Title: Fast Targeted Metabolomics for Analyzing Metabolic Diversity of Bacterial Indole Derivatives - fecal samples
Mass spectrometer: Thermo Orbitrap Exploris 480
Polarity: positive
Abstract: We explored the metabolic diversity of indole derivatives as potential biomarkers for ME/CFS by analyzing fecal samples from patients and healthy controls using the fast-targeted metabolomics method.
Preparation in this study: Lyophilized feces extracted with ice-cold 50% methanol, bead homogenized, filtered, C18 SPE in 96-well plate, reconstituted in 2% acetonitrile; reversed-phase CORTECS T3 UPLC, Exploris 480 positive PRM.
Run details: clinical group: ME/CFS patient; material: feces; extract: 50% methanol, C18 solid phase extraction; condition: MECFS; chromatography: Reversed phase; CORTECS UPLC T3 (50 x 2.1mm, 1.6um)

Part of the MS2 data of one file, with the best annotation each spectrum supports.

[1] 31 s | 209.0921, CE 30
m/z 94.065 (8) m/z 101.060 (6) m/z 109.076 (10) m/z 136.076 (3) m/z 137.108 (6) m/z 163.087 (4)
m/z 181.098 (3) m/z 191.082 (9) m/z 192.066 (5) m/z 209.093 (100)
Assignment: Ion C10H13N2O3+, likely [M+H]+ of C10H12N2O3; structure open. Confidence 0.82.
Fragment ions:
- m/z 94.065 C6H8N+
- m/z 101.060 C5H9O2+
- m/z 109.076 C6H9N2+
- m/z 136.076 C8H10NO+ loss of C2H3NO2
- m/z 137.108 C8H13N2+ loss of C2O3
- m/z 163.087 C9H11N2O+ loss of CH2O2
- m/z 181.098 C9H13N2O2+ loss of CO
- m/z 191.082 C10H11N2O2+ loss of H2O
- m/z 192.066 C10H10NO3+ loss of NH3
- m/z 209.093 C10H13N2O3+ (precursor)

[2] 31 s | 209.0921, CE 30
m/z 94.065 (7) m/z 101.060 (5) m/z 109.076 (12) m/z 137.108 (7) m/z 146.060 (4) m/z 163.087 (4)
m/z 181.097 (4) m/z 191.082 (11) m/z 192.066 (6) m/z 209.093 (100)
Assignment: Ion C10H13N2O3+, likely [M+H]+ of C10H12N2O3; structure open. Confidence 0.82.
Fragment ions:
- m/z 94.065 C6H8N+
- m/z 101.060 C5H9O2+
- m/z 109.076 C6H9N2+
- m/z 137.108 C8H13N2+ loss of C2O3
- m/z 146.060 C9H8NO+ loss of CH5NO2
- m/z 163.087 C9H11N2O+ loss of CH2O2
- m/z 181.097 C9H13N2O2+ loss of CO
- m/z 191.082 C10H11N2O2+ loss of H2O
- m/z 192.066 C10H10NO3+ loss of NH3
- m/z 209.093 C10H13N2O3+ (precursor)

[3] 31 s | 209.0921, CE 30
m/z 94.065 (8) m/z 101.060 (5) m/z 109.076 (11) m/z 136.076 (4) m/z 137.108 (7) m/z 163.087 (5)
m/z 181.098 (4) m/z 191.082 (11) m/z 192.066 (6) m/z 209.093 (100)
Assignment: Ion C10H13N2O3+, likely [M+H]+ of C10H12N2O3; structure open. Confidence 0.82.
Fragment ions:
- m/z 94.065 C6H8N+
- m/z 101.060 C5H9O2+
- m/z 109.076 C6H9N2+
- m/z 136.076 C8H10NO+ loss of C2H3NO2
- m/z 137.108 C8H13N2+ loss of C2O3
- m/z 163.087 C9H11N2O+ loss of CH2O2
- m/z 181.098 C9H13N2O2+ loss of CO
- m/z 191.082 C10H11N2O2+ loss of H2O
- m/z 192.066 C10H10NO3+ loss of NH3
- m/z 209.093 C10H13N2O3+ (precursor)

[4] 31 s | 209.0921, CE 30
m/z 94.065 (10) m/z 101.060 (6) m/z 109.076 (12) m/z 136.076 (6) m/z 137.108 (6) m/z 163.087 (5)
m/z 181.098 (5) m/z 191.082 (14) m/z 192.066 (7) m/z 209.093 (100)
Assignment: Ion C10H13N2O3+, likely [M+H]+ of C10H12N2O3; structure open. Confidence 0.81.
Fragment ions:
- m/z 94.065 C6H8N+
- m/z 101.060 C5H9O2+
- m/z 109.076 C6H9N2+
- m/z 136.076 C8H10NO+ loss of C2H3NO2
- m/z 137.108 C8H13N2+ loss of C2O3
- m/z 163.087 C9H11N2O+ loss of CH2O2
- m/z 181.098 C9H13N2O2+ loss of CO
- m/z 191.082 C10H11N2O2+ loss of H2O
- m/z 192.066 C10H10NO3+ loss of NH3
- m/z 209.093 C10H13N2O3+ (precursor)

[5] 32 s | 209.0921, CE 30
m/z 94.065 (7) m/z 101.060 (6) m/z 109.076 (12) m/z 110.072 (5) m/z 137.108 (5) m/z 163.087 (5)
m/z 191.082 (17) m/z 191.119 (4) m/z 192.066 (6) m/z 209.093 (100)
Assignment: Ion C10H13N2O3+, likely [M+H]+ of C10H12N2O3; structure open. Confidence 0.85.
Fragment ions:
- m/z 94.065 C6H8N+
- m/z 101.060 C5H9O2+
- m/z 109.076 C6H9N2+
- m/z 137.108 C8H13N2+ loss of C2O3
- m/z 163.087 C9H11N2O+ loss of CH2O2
- m/z 191.082 C10H11N2O2+ loss of H2O
- m/z 192.066 C10H10NO3+ loss of NH3
- m/z 209.093 C10H13N2O3+ (precursor)

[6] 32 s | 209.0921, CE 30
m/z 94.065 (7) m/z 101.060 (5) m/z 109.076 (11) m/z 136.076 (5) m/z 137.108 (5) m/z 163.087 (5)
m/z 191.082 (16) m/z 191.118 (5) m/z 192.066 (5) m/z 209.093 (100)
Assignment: Ion C10H13N2O3+, likely [M+H]+ of C10H12N2O3; structure open. Confidence 0.81.
Fragment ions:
- m/z 94.065 C6H8N+
- m/z 101.060 C5H9O2+
- m/z 109.076 C6H9N2+
- m/z 136.076 C8H10NO+ loss of C2H3NO2
- m/z 137.108 C8H13N2+ loss of C2O3
- m/z 163.087 C9H11N2O+ loss of CH2O2
- m/z 191.082 C10H11N2O2+ loss of H2O
- m/z 192.066 C10H10NO3+ loss of NH3
- m/z 209.093 C10H13N2O3+ (precursor)

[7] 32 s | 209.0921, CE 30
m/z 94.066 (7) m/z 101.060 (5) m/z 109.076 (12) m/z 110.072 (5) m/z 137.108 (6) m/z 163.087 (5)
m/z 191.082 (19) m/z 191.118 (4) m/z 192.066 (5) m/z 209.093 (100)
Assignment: Ion C10H13N2O3+, likely [M+H]+ of C10H12N2O3; structure open. Confidence 0.81.
Fragment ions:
- m/z 94.066 C6H8N+
- m/z 101.060 C5H9O2+
- m/z 109.076 C6H9N2+
- m/z 137.108 C8H13N2+ loss of C2O3
- m/z 163.087 C9H11N2O+ loss of CH2O2
- m/z 191.082 C10H11N2O2+ loss of H2O
- m/z 192.066 C10H10NO3+ loss of NH3
- m/z 209.093 C10H13N2O3+ (precursor)

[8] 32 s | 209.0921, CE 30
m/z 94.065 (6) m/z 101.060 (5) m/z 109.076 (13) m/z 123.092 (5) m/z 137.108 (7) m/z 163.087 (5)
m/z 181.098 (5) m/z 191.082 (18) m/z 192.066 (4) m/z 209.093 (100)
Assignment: Ion C10H13N2O3+, likely [M+H]+ of C10H12N2O3; structure open. Confidence 0.82.
Fragment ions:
- m/z 94.065 C6H8N+
- m/z 101.060 C5H9O2+
- m/z 109.076 C6H9N2+
- m/z 123.092 C7H11N2+ loss of C3H2O3
- m/z 137.108 C8H13N2+ loss of C2O3
- m/z 163.087 C9H11N2O+ loss of CH2O2
- m/z 181.098 C9H13N2O2+ loss of CO
- m/z 191.082 C10H11N2O2+ loss of H2O
- m/z 192.066 C10H10NO3+ loss of NH3
- m/z 209.093 C10H13N2O3+ (precursor)

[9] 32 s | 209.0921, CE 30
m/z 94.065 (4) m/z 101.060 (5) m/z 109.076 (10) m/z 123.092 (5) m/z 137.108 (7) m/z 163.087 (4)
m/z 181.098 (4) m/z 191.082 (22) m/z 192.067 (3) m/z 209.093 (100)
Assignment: Ion C10H13N2O3+, likely [M+H]+ of C10H12N2O3; structure open. Confidence 0.82.
Fragment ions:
- m/z 94.065 C6H8N+
- m/z 101.060 C5H9O2+
- m/z 109.076 C6H9N2+
- m/z 123.092 C7H11N2+ loss of C3H2O3
- m/z 137.108 C8H13N2+ loss of C2O3
- m/z 163.087 C9H11N2O+ loss of CH2O2
- m/z 181.098 C9H13N2O2+ loss of CO
- m/z 191.082 C10H11N2O2+ loss of H2O
- m/z 192.067 C10H10NO3+ loss of NH3
- m/z 209.093 C10H13N2O3+ (precursor)

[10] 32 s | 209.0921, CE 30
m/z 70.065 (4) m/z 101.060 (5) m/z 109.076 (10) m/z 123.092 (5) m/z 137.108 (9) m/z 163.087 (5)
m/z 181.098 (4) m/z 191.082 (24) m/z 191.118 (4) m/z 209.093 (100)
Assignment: Ion C10H13N2O3+, likely [M+H]+ of C10H12N2O3; structure open. Confidence 0.82.
Fragment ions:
- m/z 70.065 C4H8N+
- m/z 101.060 C5H9O2+
- m/z 109.076 C6H9N2+
- m/z 123.092 C7H11N2+ loss of C3H2O3
- m/z 137.108 C8H13N2+ loss of C2O3
- m/z 163.087 C9H11N2O+ loss of CH2O2
- m/z 181.098 C9H13N2O2+ loss of CO
- m/z 191.082 C10H11N2O2+ loss of H2O
- m/z 209.093 C10H13N2O3+ (precursor)

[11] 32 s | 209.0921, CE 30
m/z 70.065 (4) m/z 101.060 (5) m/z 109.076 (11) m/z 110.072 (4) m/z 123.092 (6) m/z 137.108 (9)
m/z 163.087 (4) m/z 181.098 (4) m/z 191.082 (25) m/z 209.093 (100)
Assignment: Ion C10H13N2O3+, likely [M+H]+ of C10H12N2O3; structure open. Confidence 0.83.
Fragment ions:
- m/z 70.065 C4H8N+
- m/z 101.060 C5H9O2+
- m/z 109.076 C6H9N2+
- m/z 123.092 C7H11N2+ loss of C3H2O3
- m/z 137.108 C8H13N2+ loss of C2O3
- m/z 163.087 C9H11N2O+ loss of CH2O2
- m/z 181.098 C9H13N2O2+ loss of CO
- m/z 191.082 C10H11N2O2+ loss of H2O
- m/z 209.093 C10H13N2O3+ (precursor)

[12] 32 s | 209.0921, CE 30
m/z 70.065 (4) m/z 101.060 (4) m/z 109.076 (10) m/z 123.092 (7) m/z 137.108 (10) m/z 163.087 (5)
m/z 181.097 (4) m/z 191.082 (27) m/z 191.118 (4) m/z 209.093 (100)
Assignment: Ion C10H13N2O3+, likely [M+H]+ of C10H12N2O3; structure open. Confidence 0.88.
Fragment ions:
- m/z 70.065 C4H8N+
- m/z 101.060 C5H9O2+
- m/z 109.076 C6H9N2+
- m/z 123.092 C7H11N2+ loss of C3H2O3
- m/z 137.108 C8H13N2+ loss of C2O3
- m/z 163.087 C9H11N2O+ loss of CH2O2
- m/z 181.097 C9H13N2O2+ loss of CO
- m/z 191.082 C10H11N2O2+ loss of H2O
- m/z 209.093 C10H13N2O3+ (precursor)

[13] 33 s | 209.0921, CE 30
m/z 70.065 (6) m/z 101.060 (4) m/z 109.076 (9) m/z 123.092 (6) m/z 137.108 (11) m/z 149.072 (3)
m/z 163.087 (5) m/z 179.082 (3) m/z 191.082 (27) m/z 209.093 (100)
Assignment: Ion C10H13N2O3+, likely [M+H]+ of C10H12N2O3; structure open. Confidence 0.88.
Fragment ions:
- m/z 70.065 C4H8N+
- m/z 101.060 C5H9O2+
- m/z 109.076 C6H9N2+
- m/z 123.092 C7H11N2+ loss of C3H2O3
- m/z 137.108 C8H13N2+ loss of C2O3
- m/z 149.072 C8H9N2O+ loss of C2H4O2
- m/z 163.087 C9H11N2O+ loss of CH2O2
- m/z 179.082 C9H11N2O2+ loss of CH2O
- m/z 191.082 C10H11N2O2+ loss of H2O
- m/z 209.093 C10H13N2O3+ (precursor)

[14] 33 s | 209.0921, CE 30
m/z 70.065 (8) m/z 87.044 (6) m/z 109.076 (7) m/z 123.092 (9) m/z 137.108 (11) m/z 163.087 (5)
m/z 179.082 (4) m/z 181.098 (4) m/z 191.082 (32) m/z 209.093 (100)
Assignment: Ion C10H13N2O3+, likely [M+H]+ of C10H12N2O3; structure open. Confidence 0.88.
Fragment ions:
- m/z 70.065 C4H8N+
- m/z 87.044 C4H7O2+
- m/z 109.076 C6H9N2+
- m/z 123.092 C7H11N2+ loss of C3H2O3
- m/z 137.108 C8H13N2+ loss of C2O3
- m/z 163.087 C9H11N2O+ loss of CH2O2
- m/z 179.082 C9H11N2O2+ loss of CH2O
- m/z 181.098 C9H13N2O2+ loss of CO
- m/z 191.082 C10H11N2O2+ loss of H2O
- m/z 209.093 C10H13N2O3+ (precursor)

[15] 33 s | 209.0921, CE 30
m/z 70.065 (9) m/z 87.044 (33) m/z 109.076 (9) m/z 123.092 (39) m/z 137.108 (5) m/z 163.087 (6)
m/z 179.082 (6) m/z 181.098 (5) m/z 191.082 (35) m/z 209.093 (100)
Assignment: Ion C10H13N2O3+, likely [M+H]+ of C10H12N2O3; structure open. Confidence 0.81.
Fragment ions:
- m/z 70.065 C4H8N+
- m/z 87.044 C4H7O2+
- m/z 109.076 C6H9N2+
- m/z 123.092 C7H11N2+ loss of C3H2O3
- m/z 137.108 C8H13N2+ loss of C2O3
- m/z 163.087 C9H11N2O+ loss of CH2O2
- m/z 179.082 C9H11N2O2+ loss of CH2O
- m/z 181.098 C9H13N2O2+ loss of CO
- m/z 191.082 C10H11N2O2+ loss of H2O
- m/z 209.093 C10H13N2O3+ (precursor)

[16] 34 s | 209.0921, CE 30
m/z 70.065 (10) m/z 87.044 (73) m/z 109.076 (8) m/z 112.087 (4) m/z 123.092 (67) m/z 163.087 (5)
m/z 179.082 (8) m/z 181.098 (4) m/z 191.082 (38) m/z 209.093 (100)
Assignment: Ion C10H13N2O3+, likely [M+H]+ of C10H12N2O3; structure open. Confidence 0.81.
Fragment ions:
- m/z 70.065 C4H8N+
- m/z 87.044 C4H7O2+
- m/z 109.076 C6H9N2+
- m/z 123.092 C7H11N2+ loss of C3H2O3
- m/z 163.087 C9H11N2O+ loss of CH2O2
- m/z 179.082 C9H11N2O2+ loss of CH2O
- m/z 181.098 C9H13N2O2+ loss of CO
- m/z 191.082 C10H11N2O2+ loss of H2O
- m/z 209.093 C10H13N2O3+ (precursor)

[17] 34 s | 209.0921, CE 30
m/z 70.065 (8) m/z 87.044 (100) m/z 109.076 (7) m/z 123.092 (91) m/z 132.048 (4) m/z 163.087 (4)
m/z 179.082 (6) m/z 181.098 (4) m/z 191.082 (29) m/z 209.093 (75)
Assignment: Ion C10H13N2O3+, likely [M+H]+ of C10H12N2O3; structure open. Confidence 0.74.
Fragment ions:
- m/z 70.065 C4H8N+
- m/z 87.044 C4H7O2+
- m/z 109.076 C6H9N2+
- m/z 123.092 C7H11N2+ loss of C3H2O3
- m/z 163.087 C9H11N2O+ loss of CH2O2
- m/z 179.082 C9H11N2O2+ loss of CH2O
- m/z 191.082 C10H11N2O2+ loss of H2O
- m/z 209.093 C10H13N2O3+ (precursor)

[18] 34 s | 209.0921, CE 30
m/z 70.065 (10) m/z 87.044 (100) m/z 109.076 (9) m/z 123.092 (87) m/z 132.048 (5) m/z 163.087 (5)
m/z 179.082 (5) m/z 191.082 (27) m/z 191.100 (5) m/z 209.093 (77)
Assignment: Ion C10H13N2O3+, likely [M+H]+ of C10H12N2O3; structure open. Confidence 0.74.
Fragment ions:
- m/z 70.065 C4H8N+
- m/z 87.044 C4H7O2+
- m/z 109.076 C6H9N2+
- m/z 123.092 C7H11N2+ loss of C3H2O3
- m/z 163.087 C9H11N2O+ loss of CH2O2
- m/z 179.082 C9H11N2O2+ loss of CH2O
- m/z 191.082 C10H11N2O2+ loss of H2O
- m/z 209.093 C10H13N2O3+ (precursor)

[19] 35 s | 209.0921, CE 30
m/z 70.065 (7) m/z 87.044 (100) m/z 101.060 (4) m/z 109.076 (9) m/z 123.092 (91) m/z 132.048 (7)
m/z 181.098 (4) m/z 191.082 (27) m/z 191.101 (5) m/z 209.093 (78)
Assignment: Ion C10H13N2O3+, likely [M+H]+ of C10H12N2O3; structure open. Confidence 0.74.
Fragment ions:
- m/z 70.065 C4H8N+
- m/z 87.044 C4H7O2+
- m/z 101.060 C5H9O2+
- m/z 109.076 C6H9N2+
- m/z 123.092 C7H11N2+ loss of C3H2O3
- m/z 181.098 C9H13N2O2+ loss of CO
- m/z 191.082 C10H11N2O2+ loss of H2O
- m/z 209.093 C10H13N2O3+ (precursor)

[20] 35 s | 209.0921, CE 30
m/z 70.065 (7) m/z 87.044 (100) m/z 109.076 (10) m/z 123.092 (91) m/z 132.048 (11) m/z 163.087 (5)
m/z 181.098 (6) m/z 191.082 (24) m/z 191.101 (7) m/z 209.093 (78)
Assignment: Ion C10H13N2O3+, likely [M+H]+ of C10H12N2O3; structure open. Confidence 0.74.
Fragment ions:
- m/z 70.065 C4H8N+
- m/z 87.044 C4H7O2+
- m/z 109.076 C6H9N2+
- m/z 123.092 C7H11N2+ loss of C3H2O3
- m/z 163.087 C9H11N2O+ loss of CH2O2
- m/z 181.098 C9H13N2O2+ loss of CO
- m/z 191.082 C10H11N2O2+ loss of H2O
- m/z 209.093 C10H13N2O3+ (precursor)

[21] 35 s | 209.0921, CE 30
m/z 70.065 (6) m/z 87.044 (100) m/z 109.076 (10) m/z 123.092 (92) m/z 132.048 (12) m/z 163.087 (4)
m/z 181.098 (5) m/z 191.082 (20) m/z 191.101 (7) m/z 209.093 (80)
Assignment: Ion C10H13N2O3+, likely [M+H]+ of C10H12N2O3; structure open. Confidence 0.74.
Fragment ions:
- m/z 70.065 C4H8N+
- m/z 87.044 C4H7O2+
- m/z 109.076 C6H9N2+
- m/z 123.092 C7H11N2+ loss of C3H2O3
- m/z 163.087 C9H11N2O+ loss of CH2O2
- m/z 181.098 C9H13N2O2+ loss of CO
- m/z 191.082 C10H11N2O2+ loss of H2O
- m/z 209.093 C10H13N2O3+ (precursor)

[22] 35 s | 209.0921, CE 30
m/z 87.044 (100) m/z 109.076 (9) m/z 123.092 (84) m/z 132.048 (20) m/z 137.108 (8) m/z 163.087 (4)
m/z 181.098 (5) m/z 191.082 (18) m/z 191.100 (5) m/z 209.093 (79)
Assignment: Ion C10H13N2O3+, likely [M+H]+ of C10H12N2O3; structure open. Confidence 0.79.
Fragment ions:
- m/z 87.044 C4H7O2+
- m/z 109.076 C6H9N2+
- m/z 123.092 C7H11N2+ loss of C3H2O3
- m/z 137.108 C8H13N2+ loss of C2O3
- m/z 163.087 C9H11N2O+ loss of CH2O2
- m/z 181.098 C9H13N2O2+ loss of CO
- m/z 191.082 C10H11N2O2+ loss of H2O
- m/z 209.093 C10H13N2O3+ (precursor)

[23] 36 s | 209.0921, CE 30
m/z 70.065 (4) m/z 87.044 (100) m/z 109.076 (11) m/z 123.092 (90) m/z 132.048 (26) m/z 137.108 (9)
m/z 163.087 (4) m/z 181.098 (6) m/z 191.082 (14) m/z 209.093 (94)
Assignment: Ion C10H13N2O3+, likely [M+H]+ of C10H12N2O3; structure open. Confidence 0.79.
Fragment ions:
- m/z 87.044 C4H7O2+
- m/z 109.076 C6H9N2+
- m/z 123.092 C7H11N2+ loss of C3H2O3
- m/z 137.108 C8H13N2+ loss of C2O3
- m/z 163.087 C9H11N2O+ loss of CH2O2
- m/z 181.098 C9H13N2O2+ loss of CO
- m/z 191.082 C10H11N2O2+ loss of H2O
- m/z 209.093 C10H13N2O3+ (precursor)

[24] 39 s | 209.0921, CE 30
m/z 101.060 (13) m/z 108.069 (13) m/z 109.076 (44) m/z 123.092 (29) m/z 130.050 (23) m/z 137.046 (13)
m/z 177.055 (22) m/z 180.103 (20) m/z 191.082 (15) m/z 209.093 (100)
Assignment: Ion C10H13N2O3+, likely [M+H]+ of C10H12N2O3; structure open. Confidence 0.83.
Fragment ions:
- m/z 101.060 C5H9O2+
- m/z 108.069 C6H8N2+•
- m/z 109.076 C6H9N2+
- m/z 123.092 C7H11N2+ loss of C3H2O3
- m/z 130.050 C5H8NO3+ loss of C5H5N
- m/z 191.082 C10H11N2O2+ loss of H2O
- m/z 209.093 C10H13N2O3+ (precursor)

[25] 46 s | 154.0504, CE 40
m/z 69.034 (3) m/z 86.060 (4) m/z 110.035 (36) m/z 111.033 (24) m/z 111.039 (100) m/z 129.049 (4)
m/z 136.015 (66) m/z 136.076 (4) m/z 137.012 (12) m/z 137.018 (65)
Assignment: No annotation.

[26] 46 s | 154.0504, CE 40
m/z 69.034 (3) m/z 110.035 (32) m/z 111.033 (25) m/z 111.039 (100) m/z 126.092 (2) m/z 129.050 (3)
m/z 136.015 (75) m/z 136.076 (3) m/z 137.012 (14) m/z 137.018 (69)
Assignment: Unassigned.

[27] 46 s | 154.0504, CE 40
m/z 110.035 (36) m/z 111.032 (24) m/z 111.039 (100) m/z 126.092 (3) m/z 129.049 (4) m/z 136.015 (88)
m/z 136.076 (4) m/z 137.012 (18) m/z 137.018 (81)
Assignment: Unknown.

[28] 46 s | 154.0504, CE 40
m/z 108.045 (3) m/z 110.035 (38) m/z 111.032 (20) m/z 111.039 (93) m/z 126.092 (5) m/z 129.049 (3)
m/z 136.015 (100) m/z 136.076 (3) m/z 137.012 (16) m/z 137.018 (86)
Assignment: Unknown.

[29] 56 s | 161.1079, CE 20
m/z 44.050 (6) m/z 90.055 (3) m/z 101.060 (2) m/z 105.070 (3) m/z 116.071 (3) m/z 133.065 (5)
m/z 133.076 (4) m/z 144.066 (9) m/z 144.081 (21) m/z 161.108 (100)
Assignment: Ion C10H13N2+, likely [M+H]+ of C10H12N2; structure open. Confidence 0.91.
Possible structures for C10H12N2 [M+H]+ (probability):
- Tryptamine, NCCc1c[nH]c2ccccc12 0.38
- other 0.62
Fragment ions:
- m/z 44.050 C2H6N+
- m/z 105.070 C8H9+ loss of C2H4N2
- m/z 133.076 C8H9N2+ loss of C2H4
- m/z 144.081 C10H10N+ loss of NH3
- m/z 161.108 C10H13N2+ (precursor)

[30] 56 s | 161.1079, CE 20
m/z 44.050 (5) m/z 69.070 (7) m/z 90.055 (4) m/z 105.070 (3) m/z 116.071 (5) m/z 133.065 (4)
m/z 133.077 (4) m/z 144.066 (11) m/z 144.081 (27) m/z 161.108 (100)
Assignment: Ion C10H13N2+, likely [M+H]+ of C10H12N2; structure open. Confidence 0.90.
Possible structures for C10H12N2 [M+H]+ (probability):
- Tryptamine, NCCc1c[nH]c2ccccc12 0.38
- other 0.62
Fragment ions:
- m/z 44.050 C2H6N+
- m/z 69.070 C5H9+ loss of C5H4N2
- m/z 105.070 C8H9+ loss of C2H4N2
- m/z 133.077 C8H9N2+ loss of C2H4
- m/z 144.081 C10H10N+ loss of NH3
- m/z 161.108 C10H13N2+ (precursor)

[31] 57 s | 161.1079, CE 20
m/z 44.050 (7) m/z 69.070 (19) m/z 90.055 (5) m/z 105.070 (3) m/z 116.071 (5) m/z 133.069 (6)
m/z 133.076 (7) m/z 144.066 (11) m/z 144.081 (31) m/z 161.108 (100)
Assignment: The ion is C10H13N2+. Confidence 0.97.
Fragment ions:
- m/z 44.050 C2H6N+
- m/z 69.070 C5H9+ loss of C5H4N2
- m/z 105.070 C8H9+ loss of C2H4N2
- m/z 133.076 C8H9N2+ loss of C2H4
- m/z 144.081 C10H10N+ loss of NH3
- m/z 161.108 C10H13N2+ (precursor)

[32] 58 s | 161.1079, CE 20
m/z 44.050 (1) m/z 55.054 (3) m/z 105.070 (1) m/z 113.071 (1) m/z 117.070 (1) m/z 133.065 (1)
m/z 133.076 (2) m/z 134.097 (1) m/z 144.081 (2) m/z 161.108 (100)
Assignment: Ion C10H13N2+, likely [M+H]+ of C10H12N2; structure open. Confidence 0.77.
Possible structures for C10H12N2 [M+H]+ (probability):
- tolazoline, c1ccc(CC2=NCCN2)cc1 0.14
- other 0.86
Fragment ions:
- m/z 44.050 C2H6N+
- m/z 55.054 C4H7+
- m/z 105.070 C8H9+ loss of C2H4N2
- m/z 117.070 C9H9+ loss of CH4N2
- m/z 133.076 C8H9N2+ loss of C2H4
- m/z 134.097 C9H12N+ loss of HCN
- m/z 144.081 C10H10N+ loss of NH3
- m/z 161.108 C10H13N2+ (precursor)

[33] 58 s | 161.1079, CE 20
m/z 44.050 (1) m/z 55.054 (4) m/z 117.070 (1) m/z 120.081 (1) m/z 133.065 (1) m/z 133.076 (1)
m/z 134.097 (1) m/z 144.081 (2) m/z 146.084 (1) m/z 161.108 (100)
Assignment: Ion C10H13N2+, likely [M+H]+ of C10H12N2; structure open. Confidence 0.89.
Fragment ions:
- m/z 44.050 C2H6N+
- m/z 55.054 C4H7+
- m/z 117.070 C9H9+ loss of CH4N2
- m/z 120.081 C8H10N+ loss of C2H3N
- m/z 133.076 C8H9N2+ loss of C2H4
- m/z 134.097 C9H12N+ loss of HCN
- m/z 144.081 C10H10N+ loss of NH3
- m/z 146.084 C9H10N2+•
- m/z 161.108 C10H13N2+ (precursor)

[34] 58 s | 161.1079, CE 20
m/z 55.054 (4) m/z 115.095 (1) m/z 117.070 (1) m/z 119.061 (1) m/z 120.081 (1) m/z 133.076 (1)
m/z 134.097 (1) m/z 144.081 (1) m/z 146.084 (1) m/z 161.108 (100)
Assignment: Ion C10H13N2+, likely [M+H]+ of C10H12N2; structure open. Confidence 0.85.
Fragment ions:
- m/z 55.054 C4H7+
- m/z 117.070 C9H9+ loss of CH4N2
- m/z 119.061 C7H7N2+ loss of C3H6
- m/z 120.081 C8H10N+ loss of C2H3N
- m/z 133.076 C8H9N2+ loss of C2H4
- m/z 134.097 C9H12N+ loss of HCN
- m/z 144.081 C10H10N+ loss of NH3
- m/z 146.084 C9H10N2+•
- m/z 161.108 C10H13N2+ (precursor)

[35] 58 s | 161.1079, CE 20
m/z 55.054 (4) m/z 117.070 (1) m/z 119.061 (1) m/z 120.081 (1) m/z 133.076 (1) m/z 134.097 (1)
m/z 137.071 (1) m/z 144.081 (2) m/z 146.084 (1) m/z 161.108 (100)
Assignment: Ion C10H13N2+, likely [M+H]+ of C10H12N2; structure open. Confidence 0.86.
Fragment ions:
- m/z 55.054 C4H7+
- m/z 117.070 C9H9+ loss of CH4N2
- m/z 119.061 C7H7N2+ loss of C3H6
- m/z 120.081 C8H10N+ loss of C2H3N
- m/z 133.076 C8H9N2+ loss of C2H4
- m/z 134.097 C9H12N+ loss of HCN
- m/z 144.081 C10H10N+ loss of NH3
- m/z 146.084 C9H10N2+•
- m/z 161.108 C10H13N2+ (precursor)

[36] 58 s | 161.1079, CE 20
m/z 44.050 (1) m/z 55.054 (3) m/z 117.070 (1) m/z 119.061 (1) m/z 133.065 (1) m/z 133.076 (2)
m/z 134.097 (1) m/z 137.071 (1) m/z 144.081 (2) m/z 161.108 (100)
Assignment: Ion C10H13N2+, likely [M+H]+ of C10H12N2; structure open. Confidence 0.86.
Fragment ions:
- m/z 44.050 C2H6N+
- m/z 55.054 C4H7+
- m/z 117.070 C9H9+ loss of CH4N2
- m/z 119.061 C7H7N2+ loss of C3H6
- m/z 133.076 C8H9N2+ loss of C2H4
- m/z 134.097 C9H12N+ loss of HCN
- m/z 144.081 C10H10N+ loss of NH3
- m/z 161.108 C10H13N2+ (precursor)

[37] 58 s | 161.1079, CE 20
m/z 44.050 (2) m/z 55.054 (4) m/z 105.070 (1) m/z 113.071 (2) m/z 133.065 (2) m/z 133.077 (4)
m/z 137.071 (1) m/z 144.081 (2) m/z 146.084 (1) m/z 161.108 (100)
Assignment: Ion C10H13N2+, likely [M+H]+ of C10H12N2; structure open. Confidence 0.78.
Fragment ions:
- m/z 44.050 C2H6N+
- m/z 55.054 C4H7+
- m/z 105.070 C8H9+ loss of C2H4N2
- m/z 133.077 C8H9N2+ loss of C2H4
- m/z 144.081 C10H10N+ loss of NH3
- m/z 146.084 C9H10N2+•
- m/z 161.108 C10H13N2+ (precursor)

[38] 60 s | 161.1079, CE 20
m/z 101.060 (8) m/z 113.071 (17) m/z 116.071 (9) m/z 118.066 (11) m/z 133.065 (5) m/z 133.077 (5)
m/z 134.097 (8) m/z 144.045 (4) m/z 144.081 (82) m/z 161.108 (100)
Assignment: Ion C10H13N2+, likely [M+H]+ of C10H12N2; structure open. Confidence 0.94.
Possible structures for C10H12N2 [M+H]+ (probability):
- Tryptamine, NCCc1c[nH]c2ccccc12 0.22
- tolazoline, c1ccc(CC2=NCCN2)cc1 0.05
- other 0.73
Fragment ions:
- m/z 118.066 C8H8N+ loss of C2H5N
- m/z 133.077 C8H9N2+ loss of C2H4
- m/z 134.097 C9H12N+ loss of HCN
- m/z 144.081 C10H10N+ loss of NH3
- m/z 161.108 C10H13N2+ (precursor)
